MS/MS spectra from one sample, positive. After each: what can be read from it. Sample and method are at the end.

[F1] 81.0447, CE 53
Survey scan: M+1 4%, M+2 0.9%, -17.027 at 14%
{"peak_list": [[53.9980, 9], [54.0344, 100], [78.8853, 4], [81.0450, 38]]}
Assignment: Ion formula C4H5N2+; adduct and structure open. It comes off at 25.4 min.
Ranked candidates for C4H4N2 [M+H]+: Pyrimidine, c1cncnc1, p=0.14; Pyrazine, c1cnccn1, p=0.08; not listed, p=0.78

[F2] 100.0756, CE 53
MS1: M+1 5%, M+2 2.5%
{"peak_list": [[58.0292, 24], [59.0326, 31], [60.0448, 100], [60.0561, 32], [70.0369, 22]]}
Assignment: Ion formula C5H10NO+; adduct and structure open. It comes off at 25.4 min.

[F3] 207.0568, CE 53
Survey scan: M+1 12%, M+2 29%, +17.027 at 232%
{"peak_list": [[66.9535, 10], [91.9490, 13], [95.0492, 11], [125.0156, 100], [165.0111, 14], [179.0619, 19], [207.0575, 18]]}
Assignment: Fragments: 179.0619 C11H12Cl+, 125.0156 C7H6Cl+. Ion formula C12H12ClO+; adduct and structure open. It comes off at 25.4 min.

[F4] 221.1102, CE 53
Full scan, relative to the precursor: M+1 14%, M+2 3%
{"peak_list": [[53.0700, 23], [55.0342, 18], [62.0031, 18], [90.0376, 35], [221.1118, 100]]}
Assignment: Best structure, with high confidence: Xylazine, Cc1cccc(C)c1NC1=NCCCS1 (C12H16N2S, [M+H]+). It comes off at 25.5 min.
Ranked candidates for C12H16N2S [M+H]+: Xylazine, Cc1cccc(C)c1NC1=NCCCS1, p=0.90; not listed, p=0.10

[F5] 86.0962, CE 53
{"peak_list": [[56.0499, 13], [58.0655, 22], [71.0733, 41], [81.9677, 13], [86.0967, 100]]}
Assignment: Ion formula C5H12N+; adduct and structure open. It comes off at 25.5 min.

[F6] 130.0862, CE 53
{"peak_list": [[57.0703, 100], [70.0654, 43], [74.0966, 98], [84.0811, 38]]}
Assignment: Ion formula C6H12NO2+; adduct and structure open. It comes off at 25.7 min.
Ranked candidates for C6H11NO2 [M+H]+: Pipecolic acid, O=C(O)C1CCCCN1, p=0.34; not listed, p=0.66

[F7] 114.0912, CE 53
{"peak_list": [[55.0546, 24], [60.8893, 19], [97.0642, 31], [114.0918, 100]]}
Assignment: Ion formula C6H12NO+; adduct and structure open. It comes off at 25.7 min.

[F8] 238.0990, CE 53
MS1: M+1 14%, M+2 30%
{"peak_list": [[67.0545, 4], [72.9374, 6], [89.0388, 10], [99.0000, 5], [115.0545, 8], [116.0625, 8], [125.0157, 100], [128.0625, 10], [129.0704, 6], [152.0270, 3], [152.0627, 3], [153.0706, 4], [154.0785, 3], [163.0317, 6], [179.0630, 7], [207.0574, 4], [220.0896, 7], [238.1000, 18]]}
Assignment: Putatively Ketamine (C13H16ClNO, [M+H]+): CNC1(c2ccccc2Cl)CCCCC1=O No standard was run, so an isomer is possible. It comes off at 25.8 min.

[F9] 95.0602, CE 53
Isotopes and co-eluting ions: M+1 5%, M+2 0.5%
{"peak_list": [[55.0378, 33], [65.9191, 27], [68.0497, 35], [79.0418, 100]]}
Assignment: Ion formula C5H7N2+; adduct and structure open. It comes off at 25.8 min.
Ranked candidates for C5H7N2 [M]+: pyridin-1-ium-1-amine, N[n+]1ccccc1, p=0.30; not listed, p=0.70

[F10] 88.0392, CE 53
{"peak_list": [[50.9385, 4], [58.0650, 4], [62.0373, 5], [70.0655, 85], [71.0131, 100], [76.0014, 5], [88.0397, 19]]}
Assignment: Ion formula C3H6NO2+; adduct and structure open. It comes off at 25.8 min.

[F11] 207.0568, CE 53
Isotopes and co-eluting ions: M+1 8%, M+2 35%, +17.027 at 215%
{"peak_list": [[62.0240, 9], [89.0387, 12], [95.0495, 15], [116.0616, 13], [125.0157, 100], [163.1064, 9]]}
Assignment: Ion formula C12H12ClO+; adduct and structure open. It comes off at 25.8 min.

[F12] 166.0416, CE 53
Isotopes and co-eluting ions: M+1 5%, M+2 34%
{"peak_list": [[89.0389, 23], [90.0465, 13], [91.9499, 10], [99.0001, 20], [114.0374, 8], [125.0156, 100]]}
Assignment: Ion formula C9H9ClN+; adduct and structure open. It comes off at 25.8 min.

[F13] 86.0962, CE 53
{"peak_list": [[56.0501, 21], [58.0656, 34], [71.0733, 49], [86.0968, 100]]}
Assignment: Ion formula C5H12N+; adduct and structure open. Class: Organonitrogen compounds. It comes off at 25.9 min.

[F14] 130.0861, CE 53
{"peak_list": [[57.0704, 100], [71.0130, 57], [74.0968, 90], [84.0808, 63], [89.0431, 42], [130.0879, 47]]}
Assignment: Ion formula C6H12NO2+; adduct and structure open. It comes off at 26.0 min.

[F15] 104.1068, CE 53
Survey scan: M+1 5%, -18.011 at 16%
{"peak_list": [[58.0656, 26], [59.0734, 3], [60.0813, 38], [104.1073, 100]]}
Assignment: Best structure, with high confidence: Choline, C[N+](C)(C)CCO (C5H14NO, [M]+). Class: Organonitrogen compounds. It comes off at 26.1 min.
Ranked candidates for C5H14NO [M]+: Choline, C[N+](C)(C)CCO, p=0.92; not listed, p=0.08

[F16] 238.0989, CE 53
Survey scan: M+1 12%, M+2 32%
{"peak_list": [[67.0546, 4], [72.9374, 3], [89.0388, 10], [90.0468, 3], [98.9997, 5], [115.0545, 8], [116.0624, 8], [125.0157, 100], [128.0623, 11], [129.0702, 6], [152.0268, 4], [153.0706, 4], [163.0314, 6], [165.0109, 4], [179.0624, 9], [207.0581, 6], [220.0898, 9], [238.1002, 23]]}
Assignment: Diagnostic: 125.0157 chlorobenzyl. C13H16ClNO, seen as [M+H]+. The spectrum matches Ketamine, c1ccc(Cl)c(C2(NC)CCCCC2=O)c1 (MSI level 2). It comes off at 26.1 min.

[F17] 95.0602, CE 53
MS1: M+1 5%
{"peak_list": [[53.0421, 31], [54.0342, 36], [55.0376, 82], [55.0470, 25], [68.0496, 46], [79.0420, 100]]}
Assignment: Ion formula C5H7N2+; adduct and structure open. It comes off at 26.2 min.

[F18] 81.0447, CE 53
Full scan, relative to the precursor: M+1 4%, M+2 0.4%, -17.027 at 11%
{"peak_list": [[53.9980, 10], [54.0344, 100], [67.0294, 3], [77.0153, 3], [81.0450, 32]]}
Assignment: Likely formula C4H4N2 ([M+H]+, ion C4H5N2+). It comes off at 26.2 min.
Ranked candidates for C4H4N2 [M+H]+: Pyrimidine, c1cncnc1, p=0.30; Pyrazine, c1cnccn1, p=0.17; Succinonitrile, N#CCCC#N, p=0.09; Pyridazine, c1ccnnc1, p=0.08; cyclobut-3-ene-1,2-diimine, N=c1ccc1=N, p=0.06; not listed, p=0.30

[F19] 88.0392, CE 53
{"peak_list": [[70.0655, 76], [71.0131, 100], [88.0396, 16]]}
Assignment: Ion formula C3H6NO2+; adduct and structure open. It comes off at 26.2 min.

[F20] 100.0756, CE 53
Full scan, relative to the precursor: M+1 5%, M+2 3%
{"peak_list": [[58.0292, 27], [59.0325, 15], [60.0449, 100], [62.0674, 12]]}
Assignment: Ion formula C5H10NO+; adduct and structure open. It comes off at 26.2 min.

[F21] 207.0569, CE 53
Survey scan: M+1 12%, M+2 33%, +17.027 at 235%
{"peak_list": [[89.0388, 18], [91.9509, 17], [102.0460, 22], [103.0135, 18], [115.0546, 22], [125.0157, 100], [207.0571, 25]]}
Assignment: Ion formula C12H12ClO+; adduct and structure open. It comes off at 26.2 min.

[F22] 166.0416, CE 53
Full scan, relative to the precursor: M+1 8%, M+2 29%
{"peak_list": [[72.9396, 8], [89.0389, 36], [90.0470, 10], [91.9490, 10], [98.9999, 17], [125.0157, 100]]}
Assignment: Main product ions: 125.0157 C7H6Cl+, 98.9999 C5H4Cl+, 89.0389 C7H5+. Ion formula C9H9ClN+; adduct and structure open. It comes off at 26.2 min.

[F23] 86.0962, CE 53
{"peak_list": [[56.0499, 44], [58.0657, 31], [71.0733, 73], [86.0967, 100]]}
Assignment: Ion formula C5H12N+; adduct and structure open. It comes off at 26.3 min.

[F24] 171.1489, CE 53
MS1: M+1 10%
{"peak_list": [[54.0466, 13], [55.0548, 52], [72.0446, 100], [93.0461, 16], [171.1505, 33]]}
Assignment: Ion formula C9H19N2O+; adduct and structure open. It comes off at 26.3 min.
Ranked candidates for C9H18N2O [M+H]+: 3-Cyclohexyl-1,1-dimethylurea, CN(C)C(=O)NC1CCCCC1, p=0.24; not listed, p=0.76

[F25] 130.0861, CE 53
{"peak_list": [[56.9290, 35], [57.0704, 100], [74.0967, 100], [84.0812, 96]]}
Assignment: Ion formula C6H12NO2+; adduct and structure open. It comes off at 26.4 min.
Ranked candidates for C6H11NO2 [M+H]+: Pipecolic acid, O=C(O)C1CCCCN1, p=0.10; not listed, p=0.90

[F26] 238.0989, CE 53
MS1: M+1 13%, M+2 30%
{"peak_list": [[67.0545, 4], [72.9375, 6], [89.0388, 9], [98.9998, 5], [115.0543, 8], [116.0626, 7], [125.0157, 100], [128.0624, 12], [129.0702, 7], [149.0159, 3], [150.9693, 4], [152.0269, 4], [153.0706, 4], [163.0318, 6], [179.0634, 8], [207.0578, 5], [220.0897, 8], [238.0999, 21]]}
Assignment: [M+H]+ of C13H16ClNO. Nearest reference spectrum Ketamine, CNC1(c2ccccc2Cl)CCCCC1=O; the fit is partial, so an isomer is as likely. It comes off at 26.5 min.

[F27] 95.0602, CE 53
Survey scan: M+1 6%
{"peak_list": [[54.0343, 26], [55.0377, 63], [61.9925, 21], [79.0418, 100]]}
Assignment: Ion formula C5H7N2+; adduct and structure open. Class: Pyridines and derivatives. It comes off at 26.5 min.
Ranked candidates for C5H7N2 [M]+: pyridin-1-ium-1-amine, N[n+]1ccccc1, p=0.30; not listed, p=0.70

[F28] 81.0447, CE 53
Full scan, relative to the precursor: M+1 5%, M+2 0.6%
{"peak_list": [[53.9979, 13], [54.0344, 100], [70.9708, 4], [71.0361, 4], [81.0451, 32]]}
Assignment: Ion formula C4H5N2+; adduct and structure open. It comes off at 26.6 min.
Ranked candidates for C4H4N2 [M+H]+: Pyrimidine, c1cncnc1, p=0.14; Pyrazine, c1cnccn1, p=0.08; not listed, p=0.78

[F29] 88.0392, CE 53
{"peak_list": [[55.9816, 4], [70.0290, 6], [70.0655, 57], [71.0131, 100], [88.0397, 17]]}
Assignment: Ion formula C3H6NO2+; adduct and structure open. It comes off at 26.6 min.

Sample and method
Species: Rattus norvegicus
MS platform: Thermo Q Exactive Orbitrap
Sample: material: serum; dose: 15 mg/kg/day; health: control (group housed); treatment: fluoxetine; time: 3 weeks treatment; chromatography: HILIC; SeQuant ZIC-HILIC (150 x 2.1mm,5um)
Study: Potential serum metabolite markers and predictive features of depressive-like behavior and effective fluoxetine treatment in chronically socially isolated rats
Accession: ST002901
